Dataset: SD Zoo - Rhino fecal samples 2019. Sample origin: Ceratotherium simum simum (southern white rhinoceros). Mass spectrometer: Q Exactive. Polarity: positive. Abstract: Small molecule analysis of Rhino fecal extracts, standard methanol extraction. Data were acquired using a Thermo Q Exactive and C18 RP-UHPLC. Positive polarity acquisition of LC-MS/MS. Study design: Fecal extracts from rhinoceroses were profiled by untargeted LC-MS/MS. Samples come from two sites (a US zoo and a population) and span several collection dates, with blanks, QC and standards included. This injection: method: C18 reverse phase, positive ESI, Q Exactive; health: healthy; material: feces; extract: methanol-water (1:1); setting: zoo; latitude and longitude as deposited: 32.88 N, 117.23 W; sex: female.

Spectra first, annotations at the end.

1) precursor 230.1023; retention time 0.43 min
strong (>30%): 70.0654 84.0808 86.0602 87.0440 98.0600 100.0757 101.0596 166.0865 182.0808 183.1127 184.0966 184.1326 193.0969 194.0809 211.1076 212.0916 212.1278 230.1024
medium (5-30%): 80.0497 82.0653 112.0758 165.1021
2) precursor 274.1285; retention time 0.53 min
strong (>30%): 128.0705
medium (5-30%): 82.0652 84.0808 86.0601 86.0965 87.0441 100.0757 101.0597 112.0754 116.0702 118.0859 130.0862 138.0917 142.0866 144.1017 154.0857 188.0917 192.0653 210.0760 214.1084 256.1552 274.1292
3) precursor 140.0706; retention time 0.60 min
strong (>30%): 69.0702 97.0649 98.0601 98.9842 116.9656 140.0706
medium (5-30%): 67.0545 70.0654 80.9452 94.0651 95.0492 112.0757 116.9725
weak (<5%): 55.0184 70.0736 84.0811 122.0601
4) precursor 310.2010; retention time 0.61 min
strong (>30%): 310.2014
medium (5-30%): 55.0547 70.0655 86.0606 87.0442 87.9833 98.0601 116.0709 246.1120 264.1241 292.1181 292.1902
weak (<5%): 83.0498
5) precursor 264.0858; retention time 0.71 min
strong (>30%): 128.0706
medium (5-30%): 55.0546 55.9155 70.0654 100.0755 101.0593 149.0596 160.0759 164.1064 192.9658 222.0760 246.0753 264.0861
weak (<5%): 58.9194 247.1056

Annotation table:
1 (230.1023): Likely formula C10H15NO5 ([M+H]+, ion C10H16NO5+).
Annotated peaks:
  70.0654 C4H8N+ (C6H8O5 lost)
  80.0497 C5H6N+ (C5H10O5 lost)
  82.0653 C5H8N+ (C5H8O5 lost)
  84.0808 C5H10N+ (C5H6O5 lost)
  86.0602 C4H8NO+ (C6H8O4 lost)
  87.0440 C4H7O2+ (C6H9NO3 lost)
  98.0600 C5H8NO+ (C5H8O4 lost)
  100.0757 C5H10NO+ (C5H6O4 lost)
  101.0596 C5H9O2+ (C5H7NO3 lost)
  112.0758 C6H10NO+ (C4H6O4 lost)
  166.0865 C9H12NO2+ (CH2O2 + H2O lost)
  182.0808 C9H12NO3+ (CH4O2 lost)
  184.0966 C9H14NO3+ (CH2O2 lost)
  194.0809 C10H12NO3+ (2 H2O lost)
  212.0916 C10H14NO4+ (H2O lost)
  230.1024 C10H16NO5+ (precursor)
Possible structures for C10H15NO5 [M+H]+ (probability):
  O=C(O)CCCNC=C1C(=O)OCCC1O (in silico): 5%
  1-(4-carboxybutanoyl)pyrrolidine-2-carboxylic acid, O=C(O)CCCC(=O)N1CCCC1C(=O)O: 5%
  other: 90%
2 (274.1285): Ion formula C12H20NO6+; adduct and structure open. (p = 0.99).
Annotated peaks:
  82.0652 C5H8N+ (C7H12O6 lost)
  84.0808 C5H10N+ (C7H10O6 lost)
  86.0601 C4H8NO+ (C8H12O5 lost)
  86.0965 C5H12N+ (C7H8O6 lost)
  87.0441 C4H7O2+ (C8H13NO4 lost)
  100.0757 C5H10NO+ (C7H10O5 lost)
  101.0597 C5H9O2+ (C7H11NO4 lost)
  112.0754 C6H10NO+ (C6H10O5 lost)
  116.0702 C5H10NO2+ (C7H10O4 lost)
  118.0859 C5H12NO2+ (C7H8O4 lost)
  128.0705 C6H10NO2+ (C6H10O4 lost)
  130.0862 C6H12NO2+ (C6H8O4 lost)
  138.0917 C8H12NO+ (C4H8O5 lost)
  142.0866 C7H12NO2+ (C5H8O4 lost)
  144.1017 C7H14NO2+ (C5H6O4 lost)
  154.0857 C8H12NO2+ (C4H8O4 lost)
  188.0917 C8H14NO4+ (C4H6O2 lost)
  192.0653 C10H10NO3+ (C2H10O3 lost)
  210.0760 C10H12NO4+ (C2H8O2 lost)
  274.1292 C12H20NO6+ (precursor)
3 (140.0706): Ion formula C7H10NO2+; adduct and structure open.
Annotated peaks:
  55.0184 C3H3O+ (C4H7NO lost)
  67.0545 C5H7+ (C2H3NO2 lost)
  69.0702 C5H9+ (C2HNO2 lost)
  70.0654 C4H8N+ (C3H2O2 lost)
  84.0811 C5H10N+ (C2O2 lost)
  94.0651 C6H8N+ (CH2O2 lost)
  95.0492 C6H7O+ (CH3NO lost)
  97.0649 C6H9O+ (HNCO lost)
  98.0601 C5H8NO+ (C2H2O lost)
  112.0757 C6H10NO+ (CO lost)
  122.0601 C7H8NO+ (H2O lost)
  140.0706 C7H10NO2+ (precursor)
4 (310.2010): Ion formula C17H28NO4+; adduct and structure open.
Annotated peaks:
  55.0547 C4H7+
  70.0655 C4H8N+
  83.0498 C5H7O+
  86.0606 C4H8NO+
  87.0442 C4H7O2+
  98.0601 C5H8NO+
  116.0709 C5H10NO2+ (C12H18O2 lost)
  292.1902 C17H26NO3+ (H2O lost)
  310.2014 C17H28NO4+ (precursor)
5 (264.0858): Formula only (level 4): C13H13NO5, [M+H]+.
Annotated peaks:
  55.0546 C4H7+
  70.0654 C4H8N+ (C9H6O5 lost)
  100.0755 C5H10NO+ (C8H4O4 lost)
  101.0593 C5H9O2+ (C8H5NO3 lost)
  128.0706 C6H10NO2+ (C7H4O3 lost)
  149.0596 C9H9O2+ (C4H5NO3 lost)
  160.0759 C10H10NO+ (C3H4O4 lost)
  164.1064 C10H14NO+ (C3O4 lost)
  222.0760 C11H12NO4+ (C2H2O lost)
  246.0753 C13H12NO4+ (H2O lost)
  264.0861 C13H14NO5+ (precursor)
